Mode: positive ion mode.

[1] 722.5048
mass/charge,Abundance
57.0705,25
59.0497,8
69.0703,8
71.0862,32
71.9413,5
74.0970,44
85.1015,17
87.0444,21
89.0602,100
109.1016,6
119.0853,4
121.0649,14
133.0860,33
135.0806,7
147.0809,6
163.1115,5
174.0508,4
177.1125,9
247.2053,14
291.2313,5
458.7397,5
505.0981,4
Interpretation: The ion is C37H72NO12+. Likely class: Phenol ethers. Eluted at 9.4 min.
Annotated peaks: 177.1125 C8H17O4+; 163.1115 C11H15O+; 147.0809 C10H11O+; 135.0806 C9H11O+; 133.0860 C6H13O3+; 121.0649 C8H9O+; 119.0853 C9H11+; 109.1016 C8H13+; 89.0602 C4H9O2+; 87.0444 C4H7O2+; 85.1015 C6H13+; 71.0862 C5H11+; 69.0703 C5H9+; 59.0497 C3H7O+; 57.0705 C4H9+

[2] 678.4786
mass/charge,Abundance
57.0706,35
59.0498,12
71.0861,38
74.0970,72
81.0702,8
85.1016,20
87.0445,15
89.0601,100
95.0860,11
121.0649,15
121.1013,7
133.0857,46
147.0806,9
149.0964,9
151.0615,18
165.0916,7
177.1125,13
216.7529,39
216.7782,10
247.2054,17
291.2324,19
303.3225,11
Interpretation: The ion is C35H68NO11+. Likely class: Phenol ethers. Eluted at 9.4 min.
Annotated peaks: 291.2324 C19H31O2+; 247.2054 C17H27O+; 177.1125 C8H17O4+; 165.0916 C10H13O2+; 151.0615 C5H11O5+; 149.0964 C10H13O+; 147.0806 C10H11O+; 133.0857 C6H13O3+; 121.1013 C9H13+; 121.0649 C8H9O+; 95.0860 C7H11+; 89.0601 C4H9O2+; 87.0445 C4H7O2+; 85.1016 C6H13+; 81.0702 C6H9+; 71.0861 C5H11+; 59.0498 C3H7O+; 57.0706 C4H9+

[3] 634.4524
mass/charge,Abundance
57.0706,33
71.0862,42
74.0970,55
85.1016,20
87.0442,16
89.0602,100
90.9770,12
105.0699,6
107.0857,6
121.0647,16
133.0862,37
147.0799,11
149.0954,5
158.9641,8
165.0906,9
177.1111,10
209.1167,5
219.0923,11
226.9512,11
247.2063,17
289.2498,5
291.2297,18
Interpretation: The ion is C33H64NO10+. Eluted at 9.4 min.
Annotated peaks: 247.2063 C17H27O+; 165.0906 C10H13O2+; 133.0862 C6H13O3+; 121.0647 C8H9O+; 107.0857 C8H11+; 105.0699 C8H9+; 89.0602 C4H9O2+; 87.0442 C4H7O2+; 85.1016 C6H13+; 71.0862 C5H11+; 57.0706 C4H9+

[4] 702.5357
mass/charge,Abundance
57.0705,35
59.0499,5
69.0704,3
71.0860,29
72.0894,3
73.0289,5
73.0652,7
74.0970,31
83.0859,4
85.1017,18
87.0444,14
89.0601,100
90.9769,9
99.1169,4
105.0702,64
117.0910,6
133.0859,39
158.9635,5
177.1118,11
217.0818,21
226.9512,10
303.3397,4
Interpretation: The ion is C35H76NO12+. Likely class: Organooxygen compounds. Eluted at 9.5 min.
Annotated peaks: 177.1118 C8H17O4+; 133.0859 C6H13O3+; 117.0910 C6H13O2+; 105.0702 C8H9+; 89.0601 C4H9O2+; 87.0444 C4H7O2+; 85.1017 C6H13+; 73.0652 C4H9O+; 73.0289 C3H5O2+; 71.0860 C5H11+; 59.0499 C3H7O+; 57.0705 C4H9+

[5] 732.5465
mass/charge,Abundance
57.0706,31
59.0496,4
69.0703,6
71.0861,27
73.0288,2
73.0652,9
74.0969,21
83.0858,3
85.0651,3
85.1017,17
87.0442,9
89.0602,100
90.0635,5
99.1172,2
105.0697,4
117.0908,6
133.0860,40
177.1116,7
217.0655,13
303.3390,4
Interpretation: The ion is C36H78NO13+. Likely class: Organooxygen compounds. Eluted at 9.5 min.
Annotated peaks: 217.0655 C16H9O+; 133.0860 C6H13O3+; 117.0908 C6H13O2+; 89.0602 C4H9O2+; 87.0442 C4H7O2+; 85.1017 C6H13+; 73.0652 C4H9O+; 71.0861 C5H11+; 69.0703 C5H9+; 57.0706 C4H9+

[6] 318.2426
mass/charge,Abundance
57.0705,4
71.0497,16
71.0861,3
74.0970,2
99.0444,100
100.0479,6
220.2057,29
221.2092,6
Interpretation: The ion is C20H32NO2+. Eluted at 9.5 min.
Annotated peaks: 220.2057 C15H26N+ loss of C5H6O2; 99.0444 C5H7O2+; 71.0497 C4H7O+

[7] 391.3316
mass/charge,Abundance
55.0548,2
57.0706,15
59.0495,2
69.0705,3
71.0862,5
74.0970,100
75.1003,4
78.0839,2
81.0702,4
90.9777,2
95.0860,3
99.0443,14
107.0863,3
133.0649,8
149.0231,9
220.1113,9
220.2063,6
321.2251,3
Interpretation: The ion is C24H43N2O2+. This ion alone may not settle the call. Eluted at 9.5 min.
Annotated peaks: 220.2063 C15H26N+ loss of C9H17NO2; 133.0649 C9H9O+; 99.0443 C5H7O2+; 74.0970 C4H12N+; 71.0862 C5H11+; 57.0706 C4H9+

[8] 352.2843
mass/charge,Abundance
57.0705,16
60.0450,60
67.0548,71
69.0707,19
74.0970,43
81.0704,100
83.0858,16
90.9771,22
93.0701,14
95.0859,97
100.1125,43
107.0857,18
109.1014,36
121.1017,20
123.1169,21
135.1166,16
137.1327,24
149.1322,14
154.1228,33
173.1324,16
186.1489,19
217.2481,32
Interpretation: The ion is C21H38NO3+. Eluted at 9.5 min.
Annotated peaks: 186.1489 C10H20NO2+ loss of C11H18O; 173.1324 C13H17+ loss of C8H21NO3; 154.1228 C9H16NO+ loss of C12H22O2; 149.1322 C11H17+; 137.1327 C10H17+; 135.1166 C10H15+; 123.1169 C9H15+; 121.1017 C9H13+; 109.1014 C8H13+; 107.0857 C8H11+; 100.1125 C6H14N+; 95.0859 C7H11+; 93.0701 C7H9+; 83.0858 C6H11+; 81.0704 C6H9+; 74.0970 C4H12N+; 69.0707 C5H9+; 67.0548 C5H7+; 60.0450 C2H6NO+; 57.0705 C4H9+

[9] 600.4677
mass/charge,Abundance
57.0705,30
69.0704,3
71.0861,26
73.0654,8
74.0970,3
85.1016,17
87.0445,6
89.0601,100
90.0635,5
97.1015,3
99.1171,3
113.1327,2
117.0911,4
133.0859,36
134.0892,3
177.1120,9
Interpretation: Polidocanol, C30H62O10, [M+NH4]+, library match (level 2). SMILES CCCCCCCCCCCCOCCOCCOCCOCCOCCOCCOCCOCCOCCO Branching and double-bond position are not determined by this spectrum. Compound class: Organic oxygen compounds > Organooxygen compounds. Eluted at 9.6 min.
Annotated peaks: 177.1120 C8H17O4+; 133.0859 C6H13O3+; 117.0911 C6H13O2+; 113.1327 C8H17+; 99.1171 C7H15+; 97.1015 C7H13+; 89.0601 C4H9O2+; 87.0445 C4H7O2+; 85.1016 C6H13+; 73.0654 C4H9O+; 71.0861 C5H11+; 69.0704 C5H9+; 57.0705 C4H9+

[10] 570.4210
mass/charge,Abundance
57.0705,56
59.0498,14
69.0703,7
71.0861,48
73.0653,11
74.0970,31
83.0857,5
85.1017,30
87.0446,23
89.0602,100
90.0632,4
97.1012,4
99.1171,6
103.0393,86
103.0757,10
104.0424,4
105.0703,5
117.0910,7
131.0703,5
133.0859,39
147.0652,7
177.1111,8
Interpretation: The ion is C28H60NO10+. Likely class: Carboxylic acids and derivatives. Eluted at 9.6 min.
Annotated peaks: 147.0652 C6H11O4+; 133.0859 C6H13O3+; 131.0703 C6H11O3+; 117.0910 C6H13O2+; 105.0703 C8H9+; 103.0757 C5H11O2+; 103.0393 C4H7O3+; 99.1171 C7H15+; 97.1012 C7H13+; 89.0602 C4H9O2+; 87.0446 C4H7O2+; 85.1017 C6H13+; 83.0857 C6H11+; 73.0653 C4H9O+; 71.0861 C5H11+; 69.0703 C5H9+; 59.0498 C3H7O+; 57.0705 C4H9+

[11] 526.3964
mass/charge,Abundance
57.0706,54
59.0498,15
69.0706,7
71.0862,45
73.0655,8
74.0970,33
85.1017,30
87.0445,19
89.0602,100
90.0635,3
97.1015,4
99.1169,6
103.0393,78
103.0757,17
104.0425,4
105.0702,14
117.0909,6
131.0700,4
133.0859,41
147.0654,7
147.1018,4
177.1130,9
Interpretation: The ion is C26H56NO9+. Likely class: Carboxylic acids and derivatives. Eluted at 9.7 min.
Annotated peaks: 177.1130 C8H17O4+; 147.1018 C7H15O3+; 147.0654 C6H11O4+; 133.0859 C6H13O3+; 131.0700 C6H11O3+; 117.0909 C6H13O2+; 105.0702 C8H9+; 103.0757 C5H11O2+; 103.0393 C4H7O3+; 99.1169 C7H15+; 89.0602 C4H9O2+; 87.0445 C4H7O2+; 85.1017 C6H13+; 73.0655 C4H9O+; 71.0862 C5H11+; 69.0706 C5H9+; 59.0498 C3H7O+; 57.0706 C4H9+

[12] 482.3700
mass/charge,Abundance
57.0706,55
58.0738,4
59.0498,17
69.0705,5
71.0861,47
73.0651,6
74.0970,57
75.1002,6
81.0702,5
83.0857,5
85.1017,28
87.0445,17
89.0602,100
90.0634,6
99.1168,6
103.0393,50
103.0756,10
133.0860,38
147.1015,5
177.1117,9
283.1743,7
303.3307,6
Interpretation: The ion is C24H52NO8+. Eluted at 9.7 min.
Annotated peaks: 177.1117 C8H17O4+; 147.1015 C7H15O3+; 133.0860 C6H13O3+; 103.0756 C5H11O2+; 103.0393 C4H7O3+; 99.1168 C7H15+; 89.0602 C4H9O2+; 87.0445 C4H7O2+; 85.1017 C6H13+; 83.0857 C6H11+; 81.0702 C6H9+; 73.0651 C4H9O+; 71.0861 C5H11+; 69.0705 C5H9+; 59.0498 C3H7O+; 57.0706 C4H9+

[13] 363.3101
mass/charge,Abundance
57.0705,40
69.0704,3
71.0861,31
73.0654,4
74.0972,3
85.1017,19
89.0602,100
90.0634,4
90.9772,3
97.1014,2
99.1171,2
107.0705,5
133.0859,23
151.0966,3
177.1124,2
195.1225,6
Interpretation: Putatively 3,6,9,12-Tetraoxatetracosan-1-ol (C20H42O5, [M+H]+): C(CCCCCCCCC)CCOCCOCCOCCOCCO The spectrum does not place double bonds or branches. Eluted at 9.7 min.
Annotated peaks: 195.1225 C8H19O5+ loss of C12H24; 151.0966 C6H15O4+; 107.0705 C4H11O3+; 99.1171 C7H15+; 97.1014 C7H13+; 85.1017 C6H13+; 73.0654 C4H9O+; 71.0861 C5H11+; 69.0704 C5H9+; 57.0705 C4H9+

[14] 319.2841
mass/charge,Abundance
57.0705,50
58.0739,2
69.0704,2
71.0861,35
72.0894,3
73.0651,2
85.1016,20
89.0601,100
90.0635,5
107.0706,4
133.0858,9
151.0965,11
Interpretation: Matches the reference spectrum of Triethylene Glycol Monododecyl Ether. Formula C18H38O4, ion [M+H]+, structure CCCCCCCCCCCCOCCOCCOCCO. Chain isomers are possible. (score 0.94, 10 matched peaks). Eluted at 9.7 min.
Annotated peaks: 151.0965 C6H15O4+ loss of C12H24; 107.0706 C4H11O3+; 85.1016 C6H13+; 73.0651 C4H9O+; 71.0861 C5H11+; 57.0705 C4H9+

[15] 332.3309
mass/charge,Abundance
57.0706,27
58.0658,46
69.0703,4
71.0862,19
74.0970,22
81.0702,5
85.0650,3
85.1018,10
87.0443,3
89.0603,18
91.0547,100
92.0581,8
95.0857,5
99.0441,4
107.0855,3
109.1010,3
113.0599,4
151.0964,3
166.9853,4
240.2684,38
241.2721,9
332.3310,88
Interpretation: [M]+ of C23H42N: Benzyl-dimethyl-tetradecylammonium, CCCCCCCCCCCCCC[N+](C)(C)Cc1ccccc1, or an isomer much like it. Likely class: Benzene and substituted derivatives. Eluted at 9.7 min.
Chance of each structure for C23H42N [M]+: Benzyl-dimethyl-tetradecylammonium, CCCCCCCCCCCCCC[N+](C)(C)Cc1ccccc1 (92%); not listed (8%)
Annotated peaks: 332.3310 precursor; 240.2684 C16H34N+ loss of C7H8; 95.0857 C7H11+; 91.0547 C7H7+; 85.1018 C6H13+; 81.0702 C6H9+; 74.0970 C4H12N+; 71.0862 C5H11+; 58.0658 C3H8N+; 57.0706 C4H9+

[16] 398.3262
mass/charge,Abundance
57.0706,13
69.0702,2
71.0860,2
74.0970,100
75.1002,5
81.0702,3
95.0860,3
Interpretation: The ion is C23H44NO4+. Eluted at 9.7 min.
Annotated peaks: 74.0970 C4H12N+; 57.0706 C4H9+

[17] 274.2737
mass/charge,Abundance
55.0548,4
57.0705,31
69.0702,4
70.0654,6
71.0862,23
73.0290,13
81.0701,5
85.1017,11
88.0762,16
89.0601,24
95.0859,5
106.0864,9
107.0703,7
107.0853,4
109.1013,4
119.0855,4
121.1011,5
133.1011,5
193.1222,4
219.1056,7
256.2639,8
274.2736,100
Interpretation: The ion is C16H36NO2+. Eluted at 9.7 min.
Annotated peaks: 274.2736 precursor; 256.2639 C16H34NO+ loss of H2O; 121.1011 C9H13+ loss of C7H23NO2; 109.1013 C8H13+ loss of C8H23NO2; 107.0853 C8H11+ loss of C8H25NO2; 95.0859 C7H11+ loss of C9H25NO2; 85.1017 C6H13+ loss of C10H23NO2; 81.0701 C6H9+ loss of C10H27NO2; 73.0290 C3H5O2+; 71.0862 C5H11+; 69.0702 C5H9+; 57.0705 C4H9+; 55.0548 C4H7+

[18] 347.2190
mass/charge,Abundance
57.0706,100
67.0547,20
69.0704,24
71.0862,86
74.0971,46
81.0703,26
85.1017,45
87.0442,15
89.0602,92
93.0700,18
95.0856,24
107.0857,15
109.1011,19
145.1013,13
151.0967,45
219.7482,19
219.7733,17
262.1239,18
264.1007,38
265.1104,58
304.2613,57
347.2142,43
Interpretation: The ion is C19H32NaO4+. This ion alone may not settle the call. Eluted at 9.7 min.
Annotated peaks: 151.0967 C6H15O4+ loss of C13H17Na; 145.1013 C11H13+; 109.1011 C8H13+; 107.0857 C8H11+; 95.0856 C7H11+; 93.0700 C7H9+; 87.0442 C4H7O2+; 85.1017 C6H13+; 81.0703 C6H9+; 71.0862 C5H11+; 69.0704 C5H9+; 67.0547 C5H7+; 57.0706 C4H9+

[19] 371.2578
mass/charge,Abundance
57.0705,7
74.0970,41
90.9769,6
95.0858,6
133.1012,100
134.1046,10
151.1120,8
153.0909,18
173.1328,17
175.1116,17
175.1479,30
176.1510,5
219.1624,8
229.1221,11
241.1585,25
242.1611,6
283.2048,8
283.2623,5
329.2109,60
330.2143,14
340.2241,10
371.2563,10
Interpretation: The ion is C24H35O3+. Eluted at 9.8 min.
Annotated peaks: 371.2563 precursor; 241.1585 C17H21O+ loss of C7H14O2; 229.1221 C15H17O2+ loss of C9H18O; 175.1479 C13H19+ loss of C11H16O3; 175.1116 C12H15O+ loss of C12H20O2; 173.1328 C13H17+ loss of C11H18O3; 153.0909 C9H13O2+; 151.1120 C10H15O+; 133.1012 C10H13+; 95.0858 C7H11+; 57.0705 C4H9+

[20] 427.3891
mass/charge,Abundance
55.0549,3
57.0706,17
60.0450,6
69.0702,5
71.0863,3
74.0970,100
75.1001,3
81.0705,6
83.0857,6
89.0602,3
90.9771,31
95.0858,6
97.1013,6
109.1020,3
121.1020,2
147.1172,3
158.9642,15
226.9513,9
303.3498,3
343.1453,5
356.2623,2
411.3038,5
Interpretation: The ion is C25H51N2O3+. Eluted at 9.8 min.
Annotated peaks: 97.1013 C7H13+; 95.0858 C7H11+; 83.0857 C6H11+; 81.0705 C6H9+; 74.0970 C4H12N+; 69.0702 C5H9+; 60.0450 C2H6NO+; 57.0706 C4H9+

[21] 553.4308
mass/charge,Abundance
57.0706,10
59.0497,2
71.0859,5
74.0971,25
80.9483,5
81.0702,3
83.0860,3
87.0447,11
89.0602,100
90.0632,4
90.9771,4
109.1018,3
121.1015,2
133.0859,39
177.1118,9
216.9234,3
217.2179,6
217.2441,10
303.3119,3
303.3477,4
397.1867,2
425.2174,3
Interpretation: The ion is C29H61O9+. This ion alone may not settle the call. Eluted at 9.8 min.
Annotated peaks: 177.1118 C8H17O4+; 133.0859 C6H13O3+; 89.0602 C4H9O2+; 87.0447 C4H7O2+; 71.0859 C5H11+; 57.0706 C4H9+

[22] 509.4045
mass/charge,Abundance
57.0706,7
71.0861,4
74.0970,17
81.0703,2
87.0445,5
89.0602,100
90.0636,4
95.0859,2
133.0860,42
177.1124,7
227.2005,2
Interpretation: The ion is C27H57O8+. Likely class: Organooxygen compounds. Eluted at 9.8 min.
Annotated peaks: 87.0445 C4H7O2+; 71.0861 C5H11+; 57.0706 C4H9+

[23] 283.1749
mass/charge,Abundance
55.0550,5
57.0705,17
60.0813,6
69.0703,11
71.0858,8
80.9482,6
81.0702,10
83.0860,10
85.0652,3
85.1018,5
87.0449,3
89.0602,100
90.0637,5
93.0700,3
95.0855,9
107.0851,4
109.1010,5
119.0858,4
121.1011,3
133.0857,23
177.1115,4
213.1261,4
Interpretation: [M+H]+ of C12H26O7: Hexaethylene glycol, OCCOCCOCCOCCOCCOCCO. Eluted at 9.9 min.
Chance of each structure for C12H26O7 [M+H]+: Hexaethylene glycol, OCCOCCOCCOCCOCCOCCO (91%); not listed (9%)
Annotated peaks: 133.0857 C6H13O3+ (*CCOCCOCCO); 109.1010 C8H13+ loss of C4H14O7; 95.0855 C7H11+ loss of C5H16O7; 89.0602 C4H9O2+ (*CCOCCO); 85.1018 C6H13+ loss of C6H14O7; 83.0860 C6H11+; 81.0702 C6H9+; 71.0858 C5H11+; 69.0703 C5H9+; 57.0705 C4H9+; 55.0550 C4H7+

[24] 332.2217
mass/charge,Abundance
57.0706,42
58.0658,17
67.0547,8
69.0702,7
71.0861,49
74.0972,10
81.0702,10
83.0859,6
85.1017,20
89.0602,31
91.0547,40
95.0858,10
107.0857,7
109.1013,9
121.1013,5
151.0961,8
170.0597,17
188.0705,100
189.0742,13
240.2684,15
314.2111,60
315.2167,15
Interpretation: The ion is C20H30NO3+. Eluted at 9.9 min.
Annotated peaks: 188.0705 C11H10NO2+ loss of C9H20O; 170.0597 C11H8NO+ loss of C9H22O2; 121.1013 C9H13+; 109.1013 C8H13+; 107.0857 C8H11+; 95.0858 C7H11+; 91.0547 C7H7+; 85.1017 C6H13+; 83.0859 C6H11+; 81.0702 C6H9+; 71.0861 C5H11+; 69.0702 C5H9+; 67.0547 C5H7+; 57.0706 C4H9+

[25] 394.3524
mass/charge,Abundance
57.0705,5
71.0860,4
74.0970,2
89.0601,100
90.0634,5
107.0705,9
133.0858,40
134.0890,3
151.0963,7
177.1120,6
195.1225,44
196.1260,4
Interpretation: Likely formula C21H44O5 ([M+NH4]+, ion C21H48NO5+). Likely class: Organooxygen compounds. Eluted at 9.9 min.
Chance of each structure for C21H44O5 [M+NH4]+: 2-[2-[2-(2-tridecoxyethoxy)ethoxy]ethoxy]ethanol, CCCCCCCCCCCCCOCCOCCOCCOCCO (13%); 2-[2-[2-(2-tridecan-7-yloxyethoxy)ethoxy]ethoxy]ethanol, CCCCCCC(CCCCCC)OCCOCCOCCOCCO (6%); CCCCCCCCCCCC(C)OCCOCCOCCOCCO (in silico) (4%); not listed (77%)
Annotated peaks: 195.1225 C8H19O5+ loss of C13H29N; 151.0963 C6H15O4+; 107.0705 C4H11O3+; 71.0860 C5H11+; 57.0705 C4H9+

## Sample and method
Source given for the study: environmental samples
Instrument: Q Exactive HF
Study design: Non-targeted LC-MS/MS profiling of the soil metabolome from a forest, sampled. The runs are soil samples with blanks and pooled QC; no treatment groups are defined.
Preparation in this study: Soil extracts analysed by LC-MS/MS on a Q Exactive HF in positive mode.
Material: forest soil
Setting: forest
Method: positive mode LC-MS/MS, Q Exactive HF
Title: Tuebingen Forest Soil Meta-Metabolome
